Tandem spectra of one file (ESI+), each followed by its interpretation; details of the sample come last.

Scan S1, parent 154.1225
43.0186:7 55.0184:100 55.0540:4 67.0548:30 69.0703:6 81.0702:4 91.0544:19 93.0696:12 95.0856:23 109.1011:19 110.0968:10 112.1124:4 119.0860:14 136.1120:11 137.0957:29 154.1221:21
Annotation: Ion formula C9H16NO+; adduct and structure open. Likely class: Carboxylic acids and derivatives. Confidence 1.00.
Peak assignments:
  154.1221 = C9H16NO+ (precursor)
  137.0957 = C9H13O+ loss of NH3
  136.1120 = C9H14N+ loss of H2O
  119.0860 = C9H11+ loss of H2O + NH3
  110.0968 = C7H12N+ loss of C2H4O
  109.1011 = C8H13+ loss of CH3NO
  95.0856 = C7H11+ loss of C2H5NO
  93.0696 = C7H9+ loss of C2H7NO
  91.0544 = C7H7+ loss of C2H9NO
  69.0703 = C5H9+ loss of C4H7NO
  67.0548 = C5H7+ loss of C4H9NO
  55.0184 = C3H3O+ loss of C6H13N
  43.0186 = C2H3O+

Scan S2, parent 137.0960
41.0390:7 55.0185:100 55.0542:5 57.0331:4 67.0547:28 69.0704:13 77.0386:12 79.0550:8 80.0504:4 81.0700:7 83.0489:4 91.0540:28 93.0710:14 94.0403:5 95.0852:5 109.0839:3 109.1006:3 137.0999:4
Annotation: Ion formula C9H13O+; adduct and structure open. Confidence 0.99.
Peak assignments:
  95.0852 = C7H11+ loss of C2H2O
  91.0540 = C7H7+ loss of C2H6O
  83.0489 = C5H7O+ loss of C4H6
  81.0700 = C6H9+ loss of C3H4O
  79.0550 = C6H7+ loss of C3H6O
  77.0386 = C6H5+ loss of C3H8O
  69.0704 = C5H9+ loss of C4H4O
  67.0547 = C5H7+ loss of C4H6O
  57.0331 = C3H5O+ loss of C6H8
  55.0542 = C4H7+ loss of C5H6O
  55.0185 = C3H3O+ loss of C6H10
  41.0390 = C3H5+ loss of C6H8O
Chance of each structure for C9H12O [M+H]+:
  1-(cyclopenten-1-yl)but-3-en-2-one, C=CC(=O)CC1=CCCC1: 6%
  nonatrienal, CCC=CC=CC=CC=O: 5%
  other: 89%

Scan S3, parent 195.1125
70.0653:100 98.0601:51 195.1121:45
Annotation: Ion formula C10H15N2O2+; adduct and structure open. Confidence 0.98.
Peak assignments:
  195.1121 = C10H15N2O2+ (precursor)
  98.0601 = C5H8NO+ loss of C5H7NO
  70.0653 = C4H8N+

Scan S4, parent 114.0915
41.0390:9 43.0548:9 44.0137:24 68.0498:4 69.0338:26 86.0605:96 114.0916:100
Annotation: [M+H]+ of 1-Ethyl-2-pyrrolidinone (C6H11NO); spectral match. CCN1CCCC1=O.
Peak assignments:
  114.0916 = C6H12NO+ (precursor)
  86.0605 = C4H8NO+ loss of C2H4
  69.0338 = C4H5O+ loss of C2H7N
  68.0498 = C4H6N+ loss of C2H6O
  44.0137 = CH2NO+ loss of C5H10
  43.0548 = C3H7+ loss of C3H5NO
  41.0390 = C3H5+ loss of C3H7NO

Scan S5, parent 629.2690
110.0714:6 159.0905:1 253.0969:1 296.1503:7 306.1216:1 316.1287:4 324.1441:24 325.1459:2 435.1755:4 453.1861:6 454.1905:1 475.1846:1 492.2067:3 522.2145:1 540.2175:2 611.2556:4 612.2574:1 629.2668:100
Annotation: C28H37N8O9+; most likely C28H36N8O9 as [M+H]+. No structure assigned. Likely class: Polypeptides. Confidence 0.99.
Peak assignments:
  629.2668 = C28H37N8O9+ (precursor)
  611.2556 = C28H35N8O8+ loss of H2O
  540.2175 = C25H30N7O7+ loss of C3H7NO2
  492.2067 = C22H30N5O8+
  296.1503 = C16H18N5O+
  159.0905 = C10H11N2+
  110.0714 = C5H8N3+
Chance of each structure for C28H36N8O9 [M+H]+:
  CC(NC(=O)C(CO)NC(=O)C(CCC(=O)O)NC(=O)C(Cc1c[nH]c2ccccc12)NC(=O)C(N)Cc1cnc[nH]1)C(=O)O (in silico): 22%
  other: 78%

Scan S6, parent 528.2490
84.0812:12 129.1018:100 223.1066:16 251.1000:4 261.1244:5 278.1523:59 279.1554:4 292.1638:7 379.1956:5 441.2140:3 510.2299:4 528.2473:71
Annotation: C23H38N5O7S+; most likely C23H37N5O7S as [M+H]+. No structure assigned. Likely class: Polypeptides. Confidence 1.00.
Peak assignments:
  528.2473 = C23H38N5O7S+ (precursor)
  292.1638 = C15H22N3O3+
  223.1066 = C11H15N2O3+
  129.1018 = C6H13N2O+
  84.0812 = C5H10N+
Chance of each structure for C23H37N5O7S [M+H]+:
  CSCCC(NC(=O)C(CCCCN)NC(=O)C(Cc1ccc(O)cc1)NC(=O)C(N)CO)C(=O)O (in silico): 17%
  other: 83%

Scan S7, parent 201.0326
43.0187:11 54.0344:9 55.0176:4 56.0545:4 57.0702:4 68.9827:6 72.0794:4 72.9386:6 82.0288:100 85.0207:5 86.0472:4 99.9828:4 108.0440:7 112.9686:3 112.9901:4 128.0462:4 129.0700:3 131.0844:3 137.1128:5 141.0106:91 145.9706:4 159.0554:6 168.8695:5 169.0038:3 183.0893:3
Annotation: C7H9N2O3S+; most likely C7H8N2O3S as [M+H]+. No structure assigned. Confidence 0.94.
Peak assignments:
  141.0106 = C5H5N2OS+ loss of C2H4O2
  108.0440 = C6H6NO+ loss of CH3NO2S
  82.0288 = C4H4NO+
  57.0702 = C4H9+
  55.0176 = C3H3O+
  54.0344 = C3H4N+
  43.0187 = C2H3O+
Chance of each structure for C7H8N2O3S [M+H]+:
  methyl 2-(4-oxo-2-sulfanylidenepyrimidin-1-yl)acetate, COC(=O)Cn1ccc(=O)[nH]c1=S: 8%
  methyl 2-(4-oxo-2-sulfanylidene-1H-pyrimidin-5-yl)acetate, COC(=O)Cc1c[nH]c(=S)[nH]c1=O: 7%
  other: 85%

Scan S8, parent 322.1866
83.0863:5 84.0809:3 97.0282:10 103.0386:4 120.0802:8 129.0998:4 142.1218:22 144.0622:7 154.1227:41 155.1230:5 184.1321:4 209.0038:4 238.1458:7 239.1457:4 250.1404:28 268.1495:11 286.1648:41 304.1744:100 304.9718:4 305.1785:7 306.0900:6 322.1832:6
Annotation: C14H28NO7+; most likely C14H27NO7 as [M+H]+. No structure assigned. Confidence 0.96.
Peak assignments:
  322.1832 = C14H28NO7+ (precursor)
  304.1744 = C14H26NO6+ loss of H2O
  286.1648 = C14H24NO5+ loss of 2 H2O
  154.1227 = C9H16NO+
  142.1218 = C8H16NO+
  120.0802 = C8H10N+
  97.0282 = C5H5O2+
  83.0863 = C6H11+

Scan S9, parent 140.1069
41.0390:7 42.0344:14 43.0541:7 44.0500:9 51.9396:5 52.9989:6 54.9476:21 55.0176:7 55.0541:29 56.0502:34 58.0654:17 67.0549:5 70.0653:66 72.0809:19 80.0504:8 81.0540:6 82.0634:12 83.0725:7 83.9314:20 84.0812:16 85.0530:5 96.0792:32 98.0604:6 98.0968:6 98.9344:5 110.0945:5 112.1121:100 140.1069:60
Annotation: Ion formula C8H14NO+; adduct and structure open. Confidence 0.97.
Peak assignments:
  140.1069 = C8H14NO+ (precursor)
  112.1121 = C7H14N+ loss of CO
  98.0968 = C6H12N+ loss of C2H2O
  98.0604 = C5H8NO+ loss of C3H6
  84.0812 = C5H10N+ loss of C3H4O
  72.0809 = C4H10N+ loss of C4H4O
  70.0653 = C4H8N+ loss of C4H6O
  67.0549 = C5H7+ loss of C3H7NO
  58.0654 = C3H8N+ loss of C5H6O
  56.0502 = C3H6N+ loss of C5H8O
  55.0541 = C4H7+ loss of C4H7NO
  55.0176 = C3H3O+ loss of C5H11N
  44.0500 = C2H6N+ loss of C6H8O
  43.0541 = C3H7+ loss of C5H7NO
  42.0344 = C2H4N+ loss of C6H10O
  41.0390 = C3H5+ loss of C5H9NO

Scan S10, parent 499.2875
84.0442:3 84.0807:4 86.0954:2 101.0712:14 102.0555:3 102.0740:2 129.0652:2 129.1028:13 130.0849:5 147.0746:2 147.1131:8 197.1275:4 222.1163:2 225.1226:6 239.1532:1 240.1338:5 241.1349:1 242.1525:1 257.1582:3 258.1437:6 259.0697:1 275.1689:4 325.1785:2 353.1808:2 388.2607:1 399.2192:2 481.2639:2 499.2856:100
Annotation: C22H39N6O7+; most likely C22H38N6O7 as [M+H]+. No structure assigned. Likely class: Polypeptides. Confidence 0.93.
Peak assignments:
  499.2856 = C22H39N6O7+ (precursor)
  353.1808 = C16H25N4O5+
  258.1437 = C11H20N3O4+
  242.1525 = C16H20NO+
  240.1338 = C11H18N3O3+
  239.1532 = C16H19N2+
  225.1226 = C11H17N2O3+
  197.1275 = C10H17N2O2+
  147.1131 = C6H15N2O2+
  129.1028 = C6H13N2O+
  129.0652 = C5H9N2O2+
  102.0555 = C4H8NO2+
  101.0712 = C4H9N2O+
  86.0954 = C5H12N+
  84.0807 = C5H10N+
  84.0442 = C4H6NO+
Chance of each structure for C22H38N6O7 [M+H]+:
  CC(C)CC(NC(=O)C1CCC(=O)N1)C(=O)NC(CCC(N)=O)C(=O)NC(CCCCN)C(=O)O (in silico): 9%
  CCC(C)C(NC(=O)C1CCC(=O)N1)C(=O)NC(CCC(N)=O)C(=O)NC(CCCCN)C(=O)O (in silico): 8%
  other: 83%

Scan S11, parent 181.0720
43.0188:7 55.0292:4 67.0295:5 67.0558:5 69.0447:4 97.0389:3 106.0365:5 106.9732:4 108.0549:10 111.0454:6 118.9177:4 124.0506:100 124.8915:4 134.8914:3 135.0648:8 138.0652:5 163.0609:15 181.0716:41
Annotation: C7H9N4O2+; most likely C7H8N4O2 as [M+H]+. No structure assigned. Likely class: Imidazopyrimidines. Confidence 1.00.
Peak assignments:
  181.0716 = C7H9N4O2+ (precursor)
  163.0609 = C7H7N4O+ loss of H2O
  138.0652 = C6H8N3O+ loss of HNCO
  124.0506 = C5H6N3O+ loss of C2H3NO
  108.0549 = C5H6N3+ loss of C2H3NO2
  69.0447 = C3H5N2+
  67.0295 = C3H3N2+
  55.0292 = C2H3N2+
Chance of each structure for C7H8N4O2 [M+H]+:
  Paraxanthine, Cn1c(O)nc2ncn(C)c2c1=O: 26%
  Theophylline, Cn1c(=O)c2[nH]cnc2n(C)c1=O: 6%
  Cn1c2ncnc-2c(O)n(C)c1=O: 5%
  Theobromine, Cn1cnc2c1c(=O)[nH]c(=O)n2C: 3%
  other: 60%

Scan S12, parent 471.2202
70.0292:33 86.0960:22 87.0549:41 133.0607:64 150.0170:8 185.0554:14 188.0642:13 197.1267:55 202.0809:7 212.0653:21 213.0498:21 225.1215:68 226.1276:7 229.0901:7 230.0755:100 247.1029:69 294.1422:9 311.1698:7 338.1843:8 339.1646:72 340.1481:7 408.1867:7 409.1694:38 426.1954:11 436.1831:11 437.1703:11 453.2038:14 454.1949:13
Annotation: Ion formula C19H31N6O8+; adduct and structure open. Likely class: Polypeptides. Confidence 0.99.
Peak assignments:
  436.1831 = C19H26N5O7+ loss of H2O + NH3
  409.1694 = C18H25N4O7+ loss of CH6N2O
  408.1867 = C18H26N5O6+ loss of CH5NO2
  339.1646 = C15H23N4O5+
  247.1029 = C8H15N4O5+
  230.0755 = C6H10N6O4+•
  225.1215 = C9H15N5O2+•
  213.0498 = C8H9N2O5+
  212.0653 = C8H10N3O4+
  202.0809 = C7H12N3O4+
  197.1267 = C8H15N5O+•
  185.0554 = C7H9N2O4+
  133.0607 = C4H9N2O3+
  87.0549 = C3H7N2O+
  86.0960 = C5H12N+
  70.0292 = C3H4NO+

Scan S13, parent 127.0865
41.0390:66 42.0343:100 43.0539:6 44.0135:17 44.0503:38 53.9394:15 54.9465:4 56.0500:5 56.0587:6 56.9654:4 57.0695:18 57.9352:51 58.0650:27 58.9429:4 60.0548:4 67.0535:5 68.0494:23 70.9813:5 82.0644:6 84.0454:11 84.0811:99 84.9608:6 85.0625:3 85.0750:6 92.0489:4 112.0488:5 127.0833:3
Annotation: C6H11N2O+; most likely C6H10N2O as [M+H]+. No structure assigned. Confidence 0.94.
Peak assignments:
  85.0750 = C4H9N2+ loss of C2H2O
  84.0811 = C5H10N+ loss of HNCO
  82.0644 = C5H8N+ loss of CH3NO
  68.0494 = C4H6N+ loss of C2H5NO
  67.0535 = C5H7+ loss of CH4N2O
  58.0650 = C3H8N+ loss of C3H3NO
  57.0695 = C4H9+ loss of C2H2N2O
  56.0500 = C3H6N+ loss of C3H5NO
  44.0503 = C2H6N+ loss of C4H5NO
  44.0135 = CH2NO+ loss of C5H9N
  43.0539 = C3H7+ loss of C3H4N2O
  42.0343 = C2H4N+ loss of C4H7NO
  41.0390 = C3H5+ loss of C3H6N2O
Chance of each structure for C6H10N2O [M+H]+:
  4,6-dimethyl-3,4-dihydro-1H-pyrimidin-2-one, CC1=CC(C)NC(=O)N1: 19%
  4,4-dimethyl-5-methylideneimidazolidin-2-one, C=C1NC(=O)NC1(C)C: 13%
  other: 68%

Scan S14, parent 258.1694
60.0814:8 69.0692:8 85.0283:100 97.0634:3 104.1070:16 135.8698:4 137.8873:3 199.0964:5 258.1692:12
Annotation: Fragments are those of a acylcarnitine. Mass fits CAR 6:1, C13H23NO4, as [M+H]+. The chain is known only by its carbons and double bonds.
Peak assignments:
  258.1692 = C13H24NO4+ (precursor)
  199.0964 = C10H15O4+ loss of C3H9N
  104.1070 = C5H14NO+
  85.0283 = C4H5O2+
  69.0692 = C5H9+
  60.0814 = C3H10N+

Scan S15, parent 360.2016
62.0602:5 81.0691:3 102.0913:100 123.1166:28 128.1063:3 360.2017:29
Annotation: C17H30NO7+; most likely C17H29NO7 as [M+H]+. No structure assigned. Confidence 0.91.
Peak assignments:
  360.2017 = C17H30NO7+ (precursor)
  123.1166 = C9H15+
  102.0913 = C5H12NO+
  62.0602 = C2H8NO+
Chance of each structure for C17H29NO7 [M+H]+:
  CC1(C)CC(OC(=O)CC(CC(=O)O)C(=O)O)CC(C)(C)N1CCO (in silico): 13%
  other: 87%

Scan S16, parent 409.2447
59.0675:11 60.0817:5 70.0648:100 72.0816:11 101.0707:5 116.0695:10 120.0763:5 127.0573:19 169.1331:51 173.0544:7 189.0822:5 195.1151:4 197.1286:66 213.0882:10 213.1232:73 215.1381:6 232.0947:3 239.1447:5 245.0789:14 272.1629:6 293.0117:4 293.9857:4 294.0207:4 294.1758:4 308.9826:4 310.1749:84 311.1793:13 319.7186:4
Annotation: C20H33N4O5+; most likely C20H32N4O5 as [M+H]+. No structure assigned. Likely class: Polypeptides. Confidence 0.94.
Peak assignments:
  310.1749 = C15H24N3O4+ loss of C5H9NO
  272.1629 = C17H22NO2+
  215.1381 = C10H19N2O3+
  213.1232 = C10H17N2O3+
  197.1286 = C10H17N2O2+
  173.0544 = C6H9N2O4+
  169.1331 = C9H17N2O+
  120.0763 = C3H10N3O2+
  116.0695 = C5H10NO2+
  101.0707 = C4H9N2O+
  72.0816 = C4H10N+
  70.0648 = C4H8N+
Chance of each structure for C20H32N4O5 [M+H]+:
  CC(C)C(N)C(=O)N1CCCC1C(=O)N1CCCC1C(=O)N1CCCC1C(=O)O (in silico): 22%
  other: 78%

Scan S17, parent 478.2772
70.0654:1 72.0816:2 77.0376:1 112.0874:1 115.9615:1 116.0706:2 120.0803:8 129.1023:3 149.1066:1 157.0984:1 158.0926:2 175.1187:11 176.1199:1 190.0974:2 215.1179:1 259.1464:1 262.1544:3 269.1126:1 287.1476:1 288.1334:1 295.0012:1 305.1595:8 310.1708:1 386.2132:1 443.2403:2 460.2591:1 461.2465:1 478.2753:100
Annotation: C22H36N7O5+; most likely C22H35N7O5 as [M+H]+. No structure assigned. Likely class: Polypeptides. Confidence 0.96.
Peak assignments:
  478.2753 = C22H36N7O5+ (precursor)
  443.2403 = C22H31N6O4+ loss of H2O + NH3
  386.2132 = C15H28N7O5+ loss of C7H8
  305.1595 = C15H21N4O3+
  288.1334 = C15H18N3O3+
  269.1126 = C12H17N2O5+
  262.1544 = C14H20N3O2+
  215.1179 = C13H15N2O+
  190.0974 = C10H12N3O+
  175.1187 = C6H15N4O2+
  158.0926 = C6H12N3O2+
  149.1066 = C9H13N2+
  129.1023 = C6H13N2O+
  120.0803 = C8H10N+
  116.0706 = C5H10NO2+
  112.0874 = C5H10N3+
  77.0376 = C6H5+
  72.0816 = C4H10N+
  70.0654 = C4H8N+
Chance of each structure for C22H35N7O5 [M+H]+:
  CC(C)C(NC(=O)CN)C(=O)NC(Cc1ccccc1)C(=O)NC(CCCN=C(N)N)C(=O)O: 18%
  other: 82%

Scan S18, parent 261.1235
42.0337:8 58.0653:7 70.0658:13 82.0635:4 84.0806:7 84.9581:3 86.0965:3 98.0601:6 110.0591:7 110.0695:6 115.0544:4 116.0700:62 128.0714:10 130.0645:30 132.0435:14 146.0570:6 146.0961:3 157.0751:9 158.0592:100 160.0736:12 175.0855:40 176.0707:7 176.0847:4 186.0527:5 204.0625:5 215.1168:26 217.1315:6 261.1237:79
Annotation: Ion formula C14H17N2O3+; adduct and structure open. Likely class: Carboxylic acids and derivatives. Confidence 0.91.
Peak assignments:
  261.1237 = C14H17N2O3+ (precursor)
  215.1168 = C13H15N2O+ loss of CH2O2
  176.0707 = C10H10NO2+ loss of C4H7NO
  175.0855 = C10H11N2O+ loss of C4H6O2
  158.0592 = C10H8NO+
  157.0751 = C10H9N2+
  132.0435 = C8H6NO+
  130.0645 = C9H8N+
  116.0700 = C5H10NO2+
  110.0591 = C6H8NO+
  98.0601 = C5H8NO+
  84.0806 = C5H10N+
  70.0658 = C4H8N+
  58.0653 = C3H8N+
  42.0337 = C2H4N+

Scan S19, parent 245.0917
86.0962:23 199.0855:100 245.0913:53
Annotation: Ion formula probably C13H13N2O3+. Confidence 0.66.
Peak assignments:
  245.0913 = C13H13N2O3+ (precursor)
  199.0855 = C12H11N2O+ loss of CH2O2

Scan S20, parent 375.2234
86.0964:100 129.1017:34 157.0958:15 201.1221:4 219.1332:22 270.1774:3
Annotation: C16H31N4O6+; most likely C16H30N4O6 as [M+H]+. No structure assigned. Likely class: Polypeptides. Confidence 1.00.
Peak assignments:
  219.1332 = C9H19N2O4+
  201.1221 = C9H17N2O3+
  157.0958 = C7H13N2O2+
  129.1017 = C6H13N2O+
  86.0964 = C5H12N+
Chance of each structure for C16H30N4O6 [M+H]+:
  CC(C)CC(NC(=O)C(NC(=O)CN)C(C)C)C(=O)NC(CO)C(=O)O (in silico): 6%
  CCC(C)C(NC(=O)C(NC(=O)CN)C(C)C)C(=O)NC(CO)C(=O)O (in silico): 4%
  other: 90%

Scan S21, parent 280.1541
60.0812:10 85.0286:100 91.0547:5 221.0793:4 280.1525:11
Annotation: Putatively Phenylacetyl-carnitine (C15H22NO4, [M]+): [N+](C)(C)(C)CC(CC(=O)O)OC(=O)Cc1ccccc1. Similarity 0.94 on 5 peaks.
Peak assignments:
  280.1525 = C15H22NO4+ (precursor)
  91.0547 = C7H7+ benzyl/tropylium
  85.0286 = C4H5O2+ acylcarnitine marker
  60.0812 = C3H10N+ protonated trimethylamine

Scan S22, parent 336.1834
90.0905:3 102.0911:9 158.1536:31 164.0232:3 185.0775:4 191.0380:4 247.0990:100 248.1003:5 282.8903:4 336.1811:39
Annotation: C18H26ClN3O, seen as [M+H]+. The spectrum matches Hydroxychloroquine, CCN(CCO)CCCC(C)Nc1ccnc2cc(Cl)ccc12 (MSI level 2). (Organoheterocyclic compounds > Quinolines and derivatives). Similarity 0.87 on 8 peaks.
Peak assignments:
  336.1811 = C18H27ClN3O+ (precursor)
  247.0990 = C14H16ClN2+ loss of C4H11NO
  158.1536 = C9H20NO+
  102.0911 = C5H12NO+
  90.0905 = C4H12NO+

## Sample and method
Organism: Homo sapiens
Instrument: 6545 Q-TOF LC/MS
Dataset: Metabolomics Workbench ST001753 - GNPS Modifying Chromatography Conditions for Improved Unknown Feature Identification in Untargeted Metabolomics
